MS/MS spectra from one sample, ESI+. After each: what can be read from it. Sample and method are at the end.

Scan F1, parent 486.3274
486.332 33 precursor
470.306 5
469.302 28 C22H45O10+ (NH3 lost)
177.113 6
144.110 14
143.107 100 C8H15O2+
133.086 8 C6H13O3+
81.074 3
Call: Likely formula C22H44O10 ([M+NH4]+, ion C22H48NO10+). Eluted at 4.3 min.
Candidates for C22H44O10 [M+NH4]+, with the chance of each: CCCCCC(=O)OCCOCCOCCOCCOCCOCCOCCOCCO (0.45); other (0.55)

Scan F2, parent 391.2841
391.283 25 precursor
374.277 18
373.272 100 C24H37O3+ (H2O lost)
357.272 4
356.267 30
355.262 88 C24H35O2+ (2 H2O lost)
338.256 6
337.251 18 C24H33O+ (3 H2O lost)
327.265 5
319.243 7 C24H31+ (H8O4 lost)
310.261 14
309.257 75 C23H33+ (CH6O4 lost)
259.173 3
255.175 4
245.156 4
227.177 4
227.141 3
215.177 9
213.162 9 C16H21+
201.164 10 C15H21+
199.148 17 C15H19+
187.149 7 C14H19+
185.132 5 C14H17+
171.137 8
171.115 4
161.132 5 C12H17+
159.119 8
149.132 10 C11H17+
147.115 6
145.100 22 C11H13+
143.085 4
135.118 4
133.102 8
121.101 7 C9H13+
Call: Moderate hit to 12-Ketolithocholic acid, CC(CCC(=O)O)C1CCC2C3CCC4CC(O)CCC4(C)C3CC(=O)C12C; C24H38O4 as [M+H]+. The formula is firmer than the structure. (Lipids and lipid-like molecules / Steroids and steroid derivatives). Eluted at 5.1 min.

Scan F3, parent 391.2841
391.285 21 precursor
374.276 27
373.273 100 C24H37O3+ (H2O lost)
356.266 18
355.262 87 C24H35O2+ (2 H2O lost)
338.253 5
337.252 19 C24H33O+ (3 H2O lost)
327.267 6 C23H35O+ (CH2O2 + H2O lost)
319.239 3
310.261 18
309.257 64 C23H33+ (CH6O4 lost)
295.242 4
259.166 4
247.168 4 C16H23O2+
245.154 4 C16H21O2+
227.180 5 C17H23+
227.140 5
221.155 3
215.179 8 C16H23+
213.164 4 C16H21+
199.148 8 C15H19+
187.148 7
149.133 10 C11H17+
147.116 7
146.104 5
145.102 18
133.100 5
Call: Formula C24H38O4, ion [M+H]+. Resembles 12-Ketolithocholic acid (CC(CCC(=O)O)C1CCC2C3CCC4CC(O)CCC4(C)C3CC(=O)C12C) but not peak for peak; possibly an isomer. (Lipids and lipid-like molecules > Steroids and steroid derivatives). Eluted at 5.1 min.

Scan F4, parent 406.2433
330.204 8
329.195 28 C17H29O6+ (C2H7NO2 lost)
327.231 4
269.174 5 C15H25O4+
209.154 6 C13H21O2+
150.137 14
149.132 100 C11H17+
121.102 14 C9H13+
119.085 4
107.084 9
93.070 9 C7H9+
81.071 5
79.055 6
Call: Likely formula C19H32O8 ([M+NH4]+, ion C19H36NO8+). Likely class: Carboxylic acids and derivatives. Eluted at 5.2 min.

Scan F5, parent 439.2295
439.231 100 precursor
437.302 2
437.249 15
437.196 4
433.203 2
422.128 1
401.166 1
397.055 1
380.215 6
379.274 1
379.208 22 C19H32NaO6+ (C2H4O2 lost)
377.227 3 C20H34NaO5+ (CH2O3 lost)
366.330 1
321.208 1
320.182 1
319.187 12 C17H28NaO4+
317.208 1 C18H30NaO3+
307.189 1
296.043 1
259.173 2
237.195 1
191.037 1
188.896 1
187.084 1
178.165 1
178.085 1
177.159 5
175.150 1
157.099 1
137.042 1
123.116 2 C9H15+
121.099 5
95.086 3 C7H11+
93.070 2 C7H9+
87.044 2 C4H7O2+
80.064 1
Call: Likely formula C21H36O8 ([M+Na]+, ion C21H36NaO8+). Likely class: Carboxylic acids and derivatives. Eluted at 5.7 min.

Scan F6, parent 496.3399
496.338 100 precursor
494.159 2
479.331 4
478.338 5
474.276 2
459.385 2
433.294 2
399.199 3
365.182 2
313.278 5
313.242 3
295.032 3
261.147 3 C16H21O3+
259.112 3
258.105 5
242.934 2
239.240 3
224.994 3
221.224 2
185.077 8
184.073 71 C5H15NO4P+
177.106 2
165.091 3
164.105 3
140.086 3
139.115 3
133.086 2
125.002 8
124.078 5
111.116 3
109.101 2
104.108 18 C5H14NO+
103.042 3
97.065 4 C6H9O+
86.095 3
Call: Level 3: LPC 16:0 | C24H50NO7P | [M+H]+. The spectrum gives chain length, not branching or attachment site. Eluted at 5.9 min.

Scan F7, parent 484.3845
484.382 77 precursor
482.270 5
476.181 3
469.362 5
468.354 24 C23H50NO8+ (CH4 lost)
467.355 100 C24H51O8+ (NH3 lost)
467.286 4
385.178 6
328.195 4 C13H30NO8+
327.201 27 C14H31O8+
309.193 7
273.242 13
229.210 5
221.133 6
211.006 5
205.095 3
196.084 3
185.178 5
177.111 15 C8H17O4+
164.925 3
135.096 3
134.087 5
133.086 25 C6H13O3+
89.059 53 C4H9O2+
85.100 11 C6H13+
83.088 4
Call: Ion formula C24H54NO8+; adduct and structure open. Likely class: Organooxygen compounds. Eluted at 5.9 min.

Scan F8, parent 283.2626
283.264 18 precursor
266.255 26
265.252 95 C18H33O+ (H2O lost)
248.244 21
247.241 100 C18H31+ (2 H2O lost)
213.186 17
199.168 15
195.174 19 C13H23O+ (C5H12O lost)
191.177 23
185.158 24
181.160 27
177.161 15
171.137 21 C10H19O2+
167.142 31 C11H19O+
163.150 28
157.122 16 C9H17O2+
153.126 39 C10H17O+
151.148 18 C11H19+
149.132 59 C11H17+
143.106 18 C8H15O2+
139.112 25 C9H15O+
135.116 63 C10H15+
129.091 16 C7H13O2+
125.096 29 C8H13O+
123.116 24 C9H15+
121.102 26
111.117 30 C8H15+
111.083 19
99.079 14
97.102 35 C7H13+
97.066 20
95.084 28
93.070 19 C7H9+
85.102 54 C6H13+
83.085 49 C6H11+
81.070 18 C6H9+
Call: Ion formula C18H35O2+; adduct and structure open. Eluted at 6.4 min.

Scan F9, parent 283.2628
283.261 26 precursor
266.256 19
265.253 100 C18H33O+ (H2O lost)
248.242 12
247.241 79 C18H31+ (2 H2O lost)
227.203 11
209.188 16 C14H25O+ (C4H10O lost)
199.171 11
195.175 11 C13H23O+ (C5H12O lost)
191.177 14
185.152 11 C11H21O2+ (C7H14 lost)
181.158 21 C12H21O+
177.162 24
167.142 20 C11H19O+
163.149 16
157.122 20 C9H17O2+
153.127 33 C10H17O+
149.132 25 C11H17+
143.107 11 C8H15O2+
139.111 29 C9H15O+
135.116 28 C10H15+
125.130 11
125.096 33 C8H13O+
121.100 29 C9H13+
115.075 13 C6H11O2+
111.117 21 C8H15+
111.080 19 C7H11O+
109.101 20 C8H13+
107.085 14 C8H11+
99.117 12 C7H15+
97.101 13 C7H13+
95.086 29 C7H11+
93.070 12 C7H9+
85.102 42 C6H13+
83.086 40 C6H11+
81.070 14 C6H9+
Call: Ion formula C18H35O2+; adduct and structure open. Eluted at 6.5 min.

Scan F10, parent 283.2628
283.263 25 precursor
266.255 20
265.252 100 C18H33O+ (H2O lost)
248.243 19
247.242 90 C18H31+ (2 H2O lost)
209.190 19 C14H25O+ (C4H10O lost)
195.174 15 C13H23O+ (C5H12O lost)
191.178 16
185.153 14 C11H21O2+ (C7H14 lost)
181.158 23 C12H21O+
177.163 18
167.141 22
165.162 11 C12H21+
163.148 24
157.124 13
153.127 34 C10H17O+
149.133 29 C11H17+
143.108 16
139.111 24 C9H15O+
137.132 13 C10H17+
135.117 41 C10H15+
129.090 20 C7H13O2+
125.133 15 C9H17+
125.096 25 C8H13O+
121.102 31 C9H13+
115.075 14 C6H11O2+
111.117 16 C8H15+
111.081 17 C7H11O+
109.101 22 C8H13+
107.086 15 C8H11+
97.101 40 C7H13+
97.064 17 C6H9O+
95.086 16 C7H11+
85.102 43 C6H13+
83.086 41 C6H11+
81.069 24 C6H9+
Call: Ion formula C18H35O2+; adduct and structure open. Eluted at 6.5 min.

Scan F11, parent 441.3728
441.373 100 precursor
424.367 12
423.362 61 C30H47O+ (H2O lost)
405.350 5 C30H45+ (2 H2O lost)
383.333 6
275.235 6 C19H31O+
247.206 11 C17H27O+
233.191 13 C16H25O+
229.198 9
221.189 19 C15H25O+
219.172 11
217.193 10
215.180 11 C16H23+
207.172 9
204.182 5
203.179 17 C15H23+
201.163 9 C15H21+
195.173 8 C13H23O+
193.156 7
191.179 7 C14H23+
189.163 11 C14H21+
187.148 7 C14H19+
177.165 11
175.148 15 C13H19+
163.148 13 C12H19+
161.133 13
149.133 11 C11H17+
147.117 12 C11H15+
135.116 13 C10H15+
133.103 7
123.118 8 C9H15+
121.101 6 C9H13+
119.084 8 C9H11+
111.081 6 C7H11O+
109.102 9 C8H13+
95.086 7 C7H11+
Call: Ion formula C30H49O2+; adduct and structure open. Likely class: Prenol lipids. Eluted at 6.6 min.

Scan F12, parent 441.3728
441.373 100 precursor
424.364 14
423.360 68 C30H47O+ (H2O lost)
411.359 6
287.233 6
275.238 6
255.212 6 C19H27+
247.207 19 C17H27O+
243.212 6
233.190 10 C16H25O+
229.195 11 C17H25+
222.192 6
221.189 30 C15H25O+
217.194 10 C16H25+
215.178 14 C16H23+
207.173 8 C14H23O+
203.179 25 C15H23+
201.162 6
195.175 7 C13H23O+
193.157 8
191.177 7
189.162 8
177.163 11 C13H21+
175.149 9 C13H19+
173.132 6 C13H17+
163.148 23 C12H19+
161.132 7 C12H17+
149.135 9
147.116 10 C11H15+
135.116 7 C10H15+
133.101 8 C10H13+
121.102 12 C9H13+
111.080 10 C7H11O+
109.103 7
95.085 11 C7H11+
81.071 7 C6H9+
Call: Ion formula C30H49O2+; adduct and structure open. Likely class: Prenol lipids. Eluted at 6.6 min.

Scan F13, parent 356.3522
354.314 20
339.348 38
338.340 100 C22H44NO+ (H2O lost)
336.914 7
332.306 11
331.303 27
321.329 28
321.221 7
315.253 11
313.286 12
303.296 8
296.853 12
275.275 7
269.256 8
268.263 10 C17H34NO+ (C5H12O lost)
261.189 7
260.957 12
252.274 7
215.185 9
201.168 8
198.197 7
195.213 8
142.156 8
139.153 7
139.112 16 C9H15O+
131.086 7
129.072 7
128.111 12
114.088 13
111.114 8
109.100 11
97.101 8 C7H13+
97.039 9
95.086 19 C7H11+
83.087 12
79.055 7 C6H7+
Call: Ion formula C22H46NO2+; adduct and structure open. Eluted at 7.1 min.

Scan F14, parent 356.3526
354.316 5
339.342 33
338.870 4
338.340 100 C22H44NO+ (H2O lost)
338.272 4
332.306 8
331.310 13
322.327 8
321.315 26 C22H41O+ (H2O + NH3 lost)
303.303 19 C22H39+ (2 H2O + NH3 lost)
296.340 5
269.248 5 C17H33O2+ (C5H13N lost)
251.236 5
247.243 5
247.166 8
240.225 7
199.144 6
196.139 5
193.114 6
177.167 6
171.163 6
160.122 6
156.136 5
153.124 7
149.084 5
139.109 7
131.089 11
128.103 4
113.077 11
112.119 8
111.113 5
111.080 6 C7H11O+
107.090 6
97.101 6 C7H13+
93.070 7 C7H9+
88.079 5
Call: Ion formula C22H46NO2+; adduct and structure open. Eluted at 7.1 min.

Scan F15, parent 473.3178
473.316 85 precursor
471.323 16
418.257 18
417.253 41 C25H38O3P+ (C4H8 lost)
363.192 7
362.194 25
361.192 100 C21H30O3P+
305.129 46 C17H22O3P+
250.070 11
249.066 35 C13H14O3P+
173.037 4
98.987 6
97.100 3
Call: Likely formula C29H45O3P ([M+H]+, ion C29H46O3P+). Likely class: Benzene and substituted derivatives. Eluted at 8.4 min.
Candidates for C29H45O3P [M+H]+, with the chance of each: CC(C)(C)c1ccc(OP(C)(=O)Oc2ccc(C(C)(C)C)cc2C(C)(C)C)c(C(C)(C)C)c1 (0.25); bis(2,4-ditert-butylphenyl) methyl phosphite, COP(Oc1ccc(C(C)(C)C)cc1C(C)(C)C)Oc1ccc(C(C)(C)C)cc1C(C)(C)C (0.14); Cc1cc(C(C)(C)C)c(OP(O)Oc2ccc(C(C)(C)C)cc2C(C)(C)C)c(C(C)(C)C)c1 (0.11); other (0.50)

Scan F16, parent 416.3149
416.316 100 precursor
342.285 11
341.285 63 C24H37O+ (C2H5NO2 lost)
324.270 7
323.271 26 C24H35+ (C2H7NO3 lost)
308.234 6
255.213 6
247.201 6
245.143 6
242.164 6
227.200 8 C14H27O2+
214.163 7
201.128 7
179.142 13 C12H19O+
178.129 9
176.150 7
175.131 8
173.131 13 C13H17+
165.152 6
163.144 13
161.133 14
149.130 12
147.115 14
139.114 8
136.116 7
135.119 18
128.109 7
123.078 9
122.108 7
110.109 8
109.100 13 C8H13+
95.086 7 C7H11+
93.067 6
81.072 9
77.036 6
76.040 21 C2H6NO2+
Call: Ion formula C26H42NO3+; adduct and structure open. Likely class: Steroids and steroid derivatives. Eluted at 8.6 min.
Candidates for C26H43NO4 [M+H-H2O]+, with the chance of each: Glycolithocholic acid, CC(CCC(=O)NCC(=O)O)C1CCC2C3CCC4CC(O)CCC4(C)C3CCC12C (0.25); other (0.75)

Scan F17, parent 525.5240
523.593 12
522.603 9
522.572 6
509.522 11
508.512 47
508.446 6
507.514 100 C34H67O2+ (H2O lost)
301.268 6
284.265 22
283.263 96 C18H35O2+
266.258 12
265.252 83 C18H33O+
265.222 6
247.240 43
227.203 13
199.168 13 C12H23O2+
191.178 5 C14H23+
190.903 5
185.152 8 C11H21O2+
181.158 9 C12H21O+
177.164 4 C13H21+
171.138 7 C10H19O2+
157.121 4 C9H17O2+
151.147 7 C11H19+
143.109 5
133.091 5
129.091 6 C7H13O2+
125.097 6
123.117 7 C9H15+
122.105 6
121.101 12 C9H13+
111.082 16
99.119 7
97.103 10
85.103 14
83.085 9 C6H11+
Call: Likely formula C34H68O3 ([M+H]+, ion C34H69O3+). Likely class: Fatty Acyls. Eluted at 9.7 min.

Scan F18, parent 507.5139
507.511 70 precursor
504.451 8
504.288 8
310.311 10
284.270 28
283.263 91 C18H35O2+
282.281 28
266.259 32
265.252 100 C18H33O+
255.256 8
254.249 25
247.243 35 C18H31+
227.203 14
205.194 8 C15H25+
186.161 11
181.158 14 C12H21O+
177.162 17
167.147 11
163.147 9
157.124 9
153.128 17
149.133 21 C11H17+
143.108 14
139.110 11
135.115 12
129.092 21
125.096 16 C8H13O+
123.116 10 C9H15+
121.101 7 C9H13+
111.115 9
111.077 9
109.102 10 C8H13+
97.062 8
95.088 11
85.101 14 C6H13+
83.086 12
Call: Ion formula C34H67O2+; adduct and structure open. Likely class: Fatty Acyls. Eluted at 9.7 min.

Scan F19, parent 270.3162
270.315 100 precursor
228.239 8
99.115 6
85.101 18 C6H13+
Call: Ion formula C18H40N+; adduct and structure open. Likely class: Organonitrogen compounds. Eluted at 9.7 min.

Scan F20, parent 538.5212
536.619 7
536.574 14
536.442 58
536.326 8
523.532 8
522.518 7
521.509 25
520.505 64 C34H66NO2+ (H2O lost)
466.381 8
444.378 33
442.377 8
299.320 9
283.282 19
283.259 7
282.277 48 C18H36NO+
281.292 13
268.259 8
265.269 14
265.221 11
264.270 100
247.205 7 C17H27O+
240.191 10
223.152 12
208.880 6
197.146 7
191.183 9
182.101 7
179.082 14
170.104 9
143.084 6 C11H11+
133.101 7 C10H13+
123.112 6
121.100 16 C9H13+
119.085 16 C9H11+
93.069 12 C7H9+
87.043 7
Call: Head-group and chain ions give ceramide: Cer 18:1;O2/16:0, C34H67NO3, [M+H]+. Eluted at 9.9 min.

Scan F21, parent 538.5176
536.432 50
536.251 11
535.239 12
535.158 10
521.508 21
520.510 100 C34H66NO2+ (H2O lost)
495.394 11
481.377 9
445.379 11
444.401 13
426.439 11
318.798 14
309.258 17
299.308 23
284.270 12
282.279 33 C18H36NO+
282.236 11
281.818 10
281.295 12
273.109 10
265.267 24
264.266 86
256.227 10 C15H30NO2+
247.241 10 C18H31+
237.168 13
198.912 10
188.146 11
165.163 11 C12H21+
161.127 13
156.087 13
151.147 13 C11H19+
145.098 23
123.124 13
105.070 10 C8H9+
87.044 11 C4H7O2+
81.070 13 C6H9+
Call: Level 3: Cer 18:1;O2/16:0 | C34H67NO3 | [M+H]+. Eluted at 9.9 min.

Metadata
Organism or sample type: Homo sapiens
Instrument: maXis impact HD
Study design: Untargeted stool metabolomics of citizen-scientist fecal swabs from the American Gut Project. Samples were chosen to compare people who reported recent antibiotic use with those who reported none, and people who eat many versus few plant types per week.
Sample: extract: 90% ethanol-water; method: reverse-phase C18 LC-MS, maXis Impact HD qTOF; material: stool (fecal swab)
Title: American Gut Phase 1 - Metabolomics
MassIVE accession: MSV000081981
